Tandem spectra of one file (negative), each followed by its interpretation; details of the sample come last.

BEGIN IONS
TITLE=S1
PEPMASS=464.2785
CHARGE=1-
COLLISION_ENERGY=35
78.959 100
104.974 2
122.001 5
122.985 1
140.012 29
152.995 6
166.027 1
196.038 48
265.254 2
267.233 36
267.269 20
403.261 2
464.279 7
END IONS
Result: Composition C22H43NO7P-; not identified further. Likely class: Glycerophospholipids. Estimated probability 1.00. Elutes at 663 s.
Assigned peaks: 464.279: C22H43NO7P- (precursor); 267.269: C18H35O-; 267.233: C17H31O2-; 196.038: C5H11NO5P-; 152.995: C3H6O5P-; 140.012: C2H7NO4P-; 122.001: C2H5NO3P-; 78.959: O3P-

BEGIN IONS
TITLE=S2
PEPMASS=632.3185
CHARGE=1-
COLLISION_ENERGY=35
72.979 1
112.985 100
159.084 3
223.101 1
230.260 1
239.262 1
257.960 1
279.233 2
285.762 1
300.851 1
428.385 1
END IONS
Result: Composition C28H52NNaO11P-; not identified further. This ion alone may not settle the call. Estimated probability 0.98. Elutes at 656 s.
Assigned peaks: 112.985: C2H2NaO4-

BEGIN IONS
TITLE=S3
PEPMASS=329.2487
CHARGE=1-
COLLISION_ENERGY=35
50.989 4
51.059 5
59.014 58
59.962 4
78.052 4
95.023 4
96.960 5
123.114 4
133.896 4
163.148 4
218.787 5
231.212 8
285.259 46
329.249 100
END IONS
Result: Likely formula C22H34O2 ([M-H]-, ion C22H33O2-). Likely class: Fatty Acyls. Estimated probability 0.94. Elutes at 647 s.
Assigned peaks: 329.249: C22H33O2- (precursor); 285.259: C21H33- (loss of CO2); 231.212: C17H27- (loss of C5H6O2); 163.148: C12H19-; 59.014: C2H3O2-

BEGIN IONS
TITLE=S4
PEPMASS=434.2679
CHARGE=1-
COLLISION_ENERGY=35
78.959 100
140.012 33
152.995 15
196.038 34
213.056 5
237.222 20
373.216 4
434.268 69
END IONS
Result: Composition C21H41NO6P-; not identified further. Likely class: Glycerophospholipids. Estimated probability 1.00. Elutes at 665 s.
Assigned peaks: 434.268: C21H41NO6P- (precursor); 237.222: C16H29O-; 196.038: C5H11NO5P-; 152.995: C3H6O5P-; 140.012: C2H7NO4P-; 78.959: O3P-

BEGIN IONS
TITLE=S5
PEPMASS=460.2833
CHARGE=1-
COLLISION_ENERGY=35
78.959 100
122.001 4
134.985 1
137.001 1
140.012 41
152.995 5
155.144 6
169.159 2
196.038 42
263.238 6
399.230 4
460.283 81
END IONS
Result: Composition C23H43NO6P-; not identified further. Likely class: Glycerophospholipids. Estimated probability 1.00. Elutes at 671 s.
Assigned peaks: 460.283: C23H43NO6P- (precursor); 399.230: C21H36O5P- (loss of C2H7NO); 263.238: C18H31O-; 196.038: C5H11NO5P-; 155.144: C10H19O-; 152.995: C3H6O5P-; 140.012: C2H7NO4P-; 122.001: C2H5NO3P-; 78.959: O3P-

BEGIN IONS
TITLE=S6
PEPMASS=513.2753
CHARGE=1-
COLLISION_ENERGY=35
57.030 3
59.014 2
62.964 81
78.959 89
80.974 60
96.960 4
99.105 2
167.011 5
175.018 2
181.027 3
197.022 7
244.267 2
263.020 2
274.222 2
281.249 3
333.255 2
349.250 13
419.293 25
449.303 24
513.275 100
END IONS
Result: Level 4: C23H47O8P2-. Elutes at 645 s.
Assigned peaks: 513.275: C23H47O8P2- (precursor); 419.293: C22H44O5P- (loss of CH3O3P); 349.250: C18H38O4P-; 167.011: C4H8O5P-; 80.974: H2O3P-; 78.959: O3P-

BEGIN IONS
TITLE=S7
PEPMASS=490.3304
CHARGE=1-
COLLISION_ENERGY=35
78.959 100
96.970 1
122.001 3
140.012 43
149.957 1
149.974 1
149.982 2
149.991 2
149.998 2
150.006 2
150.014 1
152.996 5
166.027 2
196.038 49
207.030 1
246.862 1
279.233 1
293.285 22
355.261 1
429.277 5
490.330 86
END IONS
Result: Composition C25H49NO6P-; not identified further. Likely class: Glycerophospholipids. Estimated probability 0.99. Elutes at 660 s.
Assigned peaks: 490.330: C25H49NO6P- (precursor); 429.277: C23H42O5P- (loss of C2H7NO); 293.285: C20H37O-; 196.038: C5H11NO5P-; 152.996: C3H6O5P-; 140.012: C2H7NO4P-; 78.959: O3P-

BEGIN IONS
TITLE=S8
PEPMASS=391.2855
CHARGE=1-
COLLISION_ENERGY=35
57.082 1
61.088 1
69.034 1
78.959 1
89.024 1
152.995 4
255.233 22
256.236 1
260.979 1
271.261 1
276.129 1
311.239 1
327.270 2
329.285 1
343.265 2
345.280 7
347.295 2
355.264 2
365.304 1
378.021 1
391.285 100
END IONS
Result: Composition C24H39O4-; not identified further. Likely class: Steroids and steroid derivatives. Estimated probability 1.00. Elutes at 639 s.
Assigned peaks: 391.285: C24H39O4- (precursor); 355.264: C24H35O2- (loss of 2 H2O); 347.295: C23H39O2- (loss of CO2); 345.280: C23H37O2- (loss of CH2O2); 329.285: C23H37O- (loss of CH2O3); 327.270: C23H35O- (loss of CH2O2 + H2O); 255.233: C16H31O2-; 89.024: C3H5O3-; 69.034: C4H5O-

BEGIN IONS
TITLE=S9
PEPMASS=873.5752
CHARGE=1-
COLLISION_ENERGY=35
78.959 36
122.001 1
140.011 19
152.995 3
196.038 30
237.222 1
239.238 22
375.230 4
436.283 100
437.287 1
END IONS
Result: Composition C42H87N2O12P2-; not identified further. Likely class: Glycerophospholipids. Estimated probability 0.98. Elutes at 690 s.
Assigned peaks: 436.283: C21H43NO6P-; 239.238: C16H31O-; 196.038: C5H11NO5P-; 140.011: C2H7NO4P-; 78.959: O3P-

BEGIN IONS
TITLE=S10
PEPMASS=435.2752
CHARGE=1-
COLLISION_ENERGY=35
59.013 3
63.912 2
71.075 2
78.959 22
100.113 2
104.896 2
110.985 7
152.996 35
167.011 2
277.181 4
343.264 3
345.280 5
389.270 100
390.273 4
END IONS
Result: Composition C25H39O6-; not identified further. Likely class: Steroids and steroid derivatives. Estimated probability 0.98. Elutes at 626 s.
Assigned peaks: 389.270: C24H37O4- (loss of CH2O2); 345.280: C23H37O2- (loss of C2H2O4)

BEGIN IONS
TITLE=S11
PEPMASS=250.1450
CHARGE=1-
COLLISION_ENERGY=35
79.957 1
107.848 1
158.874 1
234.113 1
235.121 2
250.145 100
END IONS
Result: Composition C14H20NO3-; not identified further. Estimated probability 0.93. Elutes at 627 s.
Assigned peaks: 250.145: C14H20NO3- (precursor); 235.121: C13H17NO3-•; 234.113: C13H16NO3- (loss of CH4)

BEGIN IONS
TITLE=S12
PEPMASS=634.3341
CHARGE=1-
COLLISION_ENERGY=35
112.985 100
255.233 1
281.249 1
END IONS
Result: Composition C28H54NNaO11P-; not identified further. This ion alone may not settle the call. Estimated probability 0.98. Elutes at 677 s.
Assigned peaks: 112.985: C2H2NaO4-

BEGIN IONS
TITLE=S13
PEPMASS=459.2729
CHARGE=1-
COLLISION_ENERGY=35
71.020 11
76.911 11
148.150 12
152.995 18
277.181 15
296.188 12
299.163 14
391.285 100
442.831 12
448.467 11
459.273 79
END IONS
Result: Composition C25H40NaO6-; not identified further. This ion alone may not settle the call. Estimated probability 0.98. Elutes at 642 s.
Assigned peaks: 459.273: C25H40NaO6- (precursor); 391.285: C24H39O4- (loss of CHNaO2); 299.163: C17H24NaO3-; 277.181: C17H25O3-

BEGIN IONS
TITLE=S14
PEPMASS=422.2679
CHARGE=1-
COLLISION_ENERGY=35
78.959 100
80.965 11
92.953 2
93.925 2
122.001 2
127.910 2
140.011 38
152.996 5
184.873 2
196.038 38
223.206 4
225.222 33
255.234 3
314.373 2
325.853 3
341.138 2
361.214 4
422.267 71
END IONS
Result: Composition C20H41NO6P-; not identified further. Likely class: Glycerophospholipids. Estimated probability 1.00. Elutes at 668 s.
Assigned peaks: 422.267: C20H41NO6P- (precursor); 361.214: C18H34O5P- (loss of C2H7NO); 225.222: C15H29O-; 196.038: C5H11NO5P-; 152.996: C3H6O5P-; 140.011: C2H7NO4P-; 78.959: O3P-

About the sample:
Sample origin: Homo sapiens
Instrument: Thermo Fusion Tribrid Orbitrap
Preparation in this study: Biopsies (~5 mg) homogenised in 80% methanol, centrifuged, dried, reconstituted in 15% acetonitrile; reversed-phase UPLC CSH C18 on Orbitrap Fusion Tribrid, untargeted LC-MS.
Material: colon biopsy
Treatment: before FMT-AID
Clinical group: ulcerative colitis
Sample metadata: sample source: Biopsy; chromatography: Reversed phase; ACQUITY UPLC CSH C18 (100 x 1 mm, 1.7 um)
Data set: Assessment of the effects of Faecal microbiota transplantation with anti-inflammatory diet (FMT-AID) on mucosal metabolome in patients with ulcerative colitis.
